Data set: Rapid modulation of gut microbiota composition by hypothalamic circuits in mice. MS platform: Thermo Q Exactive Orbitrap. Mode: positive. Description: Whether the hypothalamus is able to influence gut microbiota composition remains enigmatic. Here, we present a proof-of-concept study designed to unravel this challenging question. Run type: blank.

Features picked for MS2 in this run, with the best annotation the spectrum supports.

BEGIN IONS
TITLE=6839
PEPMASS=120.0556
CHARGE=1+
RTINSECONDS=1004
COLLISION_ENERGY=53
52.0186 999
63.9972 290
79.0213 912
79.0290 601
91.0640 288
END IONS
The ion is C6H6N3+.
Assigned peaks: 52.0186 C3H2N+ (loss of C3H4N2) | 79.0290 C4H3N2+ (loss of C2H3N)

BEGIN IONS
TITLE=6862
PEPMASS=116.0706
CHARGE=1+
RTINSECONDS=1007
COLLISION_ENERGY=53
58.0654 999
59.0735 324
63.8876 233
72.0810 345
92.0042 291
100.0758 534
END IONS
The ion is C5H10NO2+.
Assigned peaks: 58.0654 C3H8N+ (loss of C2H2O2) | 72.0810 C4H10N+ (loss of CO2)
Candidates for C5H10NO2 [M]+, with the chance of each: C[N+](C)(C)C(=O)C=O (in silico) (8%) | C[N+](C)(C)C1OC1=O (in silico) (3%) | not listed (89%)

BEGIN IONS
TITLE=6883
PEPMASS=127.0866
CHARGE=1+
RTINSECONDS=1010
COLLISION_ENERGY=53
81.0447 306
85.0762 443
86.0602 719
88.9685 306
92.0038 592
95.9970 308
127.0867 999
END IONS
The ion is C6H11N2O+.
Assigned peaks: 81.0447 C4H5N2+ (loss of C2H6O) | 85.0762 C4H9N2+ (loss of C2H2O) | 86.0602 C4H8NO+ (loss of C2H3N) | 127.0867 C6H11N2O+ (precursor)

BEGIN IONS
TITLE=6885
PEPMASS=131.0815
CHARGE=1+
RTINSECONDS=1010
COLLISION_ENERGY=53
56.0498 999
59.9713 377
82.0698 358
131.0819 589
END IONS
The ion is C5H11N2O2+.
Assigned peaks: 56.0498 C3H6N+ (loss of C2H5NO2) | 131.0819 C5H11N2O2+ (precursor)

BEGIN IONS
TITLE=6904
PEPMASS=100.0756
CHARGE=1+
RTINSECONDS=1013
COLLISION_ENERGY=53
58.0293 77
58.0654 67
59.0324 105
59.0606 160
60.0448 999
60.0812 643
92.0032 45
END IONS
The ion is C5H10NO+.
Assigned peaks: 58.0293 C2H4NO+ (loss of C3H6) | 58.0654 C3H8N+ (loss of C2H2O) | 60.0448 C2H6NO+ (loss of C3H4)
